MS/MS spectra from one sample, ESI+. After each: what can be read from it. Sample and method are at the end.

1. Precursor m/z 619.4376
619.439 100 C31H64NaO10+ (precursor)
147.101 4
159.137 4 C9H19O2+
133.086 4
191.128 2 C9H19O4+
103.072 2
215.146 2
203.163 2 C11H23O3+
177.112 1
129.090 1 C7H13O2+
101.093 1
199.094 1
158.091 1
171.115 1
205.143 1 C10H21O4+
193.131 1
373.219 1 C17H34NaO7+
483.310 1
503.306 1
219.163 1
479.277 1 C21H44NaO10+
341.239 1
115.110 1
266.179 1
415.273 1
101.060 1 C5H9O2+
178.116 1
227.128 1
-> C31H64NaO10+; most likely C31H64O10 as [M+Na]+. No structure assigned. Class: Organooxygen compounds. This ion alone may not settle the call. (p = 0.90). Retention 9.1 min.

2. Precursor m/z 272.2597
272.259 100 C16H34NO2+ (precursor)
104.069 15 C4H10NO2+
102.053 1 C4H8NO2+
-> Ion formula C16H34NO2+; adduct and structure open. (p = 1.00). Retention 6.5 min.
Chance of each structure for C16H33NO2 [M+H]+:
- 2-(Dodecyldimethylammonio)acetate, CCCCCCCCCCCC[N+](C)(C)CC(=O)[O-] (0.30)
- not listed (0.70)

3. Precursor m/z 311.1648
161.096 100 C11H13O+ from *C(=O)c1ccc(C(C)(C)C)cc1
135.044 70 C8H7O2+ methylenedioxybenzyl or methoxybenzoyl
311.164 17 C20H23O3+ (precursor)
162.099 12
146.072 8
136.046 6
177.055 6 C10H9O3+ from *C(=O)CC(=O)c1ccc(OC)cc1
203.105 3
-> Putatively Avobenzone (C20H22O3, [M+H]+): COc1ccc(C(=O)CC(=O)c2ccc(C(C)(C)C)cc2)cc1. Belongs to Phenylpropanoids and polyketides / Linear 1,3-diarylpropanoids. Retention 9.5 min.

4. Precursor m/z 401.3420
401.342 100 C27H45O2+ (precursor)
175.111 26 C12H15O+
365.320 24 C27H41+ (2 H2O lost)
383.329 23 C27H43O+ (H2O lost)
384.332 17
159.115 16
147.115 14 C11H15+
145.099 14
341.278 12
137.131 12 C10H17+
157.102 11 C12H13+
197.134 11 C15H17+
125.059 11 C7H9O2+
95.084 10 C7H11+
225.165 10
163.111 10 C11H15O+
133.102 9
243.181 9
215.142 9 C15H19O+
123.117 9 C9H15+
105.071 9 C8H9+
135.114 9
271.205 9 C19H27O+
303.265 9 C21H35O+ (C6H10O lost)
247.243 9 C18H31+
173.131 9 C13H17+
163.149 8 C12H19+
189.128 8 C13H17O+
-> Ion formula C27H45O2+; adduct and structure open. Class: Steroids and steroid derivatives. (p = 0.99). Retention 10.9 min.
Chance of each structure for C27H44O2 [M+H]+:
- 7-Oxocholesterol, CC(C)CCCC(C)C1CCC2C3C(=O)C=C4CC(O)CCC4(C)C3CCC12C (0.25)
- alfacalcidol, C=C1C(=CC=C2CCCC3(C)C2CCC3C(C)CCCC(C)C)CC(O)CC1O (0.14)
- 7-Dehydrocholesterol 5,6-oxide, CC(C)CCCC(C)C1CCC2C3=CC4OC45CC(O)CCC5(C)C3CCC21C (0.04)
- not listed (0.57)

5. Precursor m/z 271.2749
240.232 100 C15H30NO+ (CH5N lost)
241.237 32
183.173 17 C12H23O+ (C4H12N2 lost)
254.249 12 C16H32NO+ (NH3 lost)
201.052 5
-> C16H35N2O+; most likely C16H34N2O as [M+H]+. No structure assigned. (p = 1.00). Retention 6.3 min.
Chance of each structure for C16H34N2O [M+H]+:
- N-[3-(methylamino)propyl]dodecanamide, CCCCCCCCCCCC(=O)NCCCNC (0.30)
- N-(3-aminopropyl)-N-methyldodecanamide, CCCCCCCCCCCC(=O)N(C)CCCN (0.07)
- not listed (0.63)

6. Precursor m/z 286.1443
201.054 100 C12H9O3+ from *C(=O)C=CC=Cc1ccc2c(c1)OCO2
135.044 40 C8H7O2+
143.049 39 C10H7O+
115.053 30 C9H7+
171.044 27 C11H7O2+
173.059 19 C11H9O2+ from *C=CC=Cc1ccc2c(c1)OCO2
286.145 16 C17H20NO3+ (precursor)
159.042 12 C10H7O2+
202.058 11
172.047 9
136.043 7
151.099 7
144.053 6
112.073 5
116.055 5
117.069 3 C9H9+
160.045 3
-> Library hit: Piperine; C17H19NO3; [M+H]+; O=C(C=CC=Cc1ccc2c(c1)OCO2)N1CCCCC1. Compound class: Alkaloids and derivatives. Retention 6.7 min.

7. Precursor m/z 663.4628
663.466 100 C33H68NaO11+ (precursor)
133.085 8
159.137 6 C9H19O2+
177.112 5
191.128 4 C9H19O4+
147.100 3
203.165 3 C11H23O3+
145.120 3
103.074 2 C5H11O2+
193.131 2
101.058 2 C5H9O2+
186.124 2
189.149 2 C10H21O3+
213.111 2
403.238 2
161.116 2 C8H17O3+
373.219 2 C17H34NaO7+
660.743 2
660.411 2
249.178 2
205.143 2 C10H21O4+
159.091 1
179.113 1
266.177 1
164.109 1
227.123 1 C10H20NaO4+
247.192 1 C13H27O4+
251.181 1 C19H23+
-> C33H68NaO11+; most likely C33H68O11 as [M+Na]+. No structure assigned. Class: Organooxygen compounds. This ion alone may not settle the call. (p = 0.90). Retention 9.1 min.

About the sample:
Source given for the study: Homo sapiens
Acquired on: maXis
Health: no asthma
Material: child mattress dust
Title: Mattress Dust
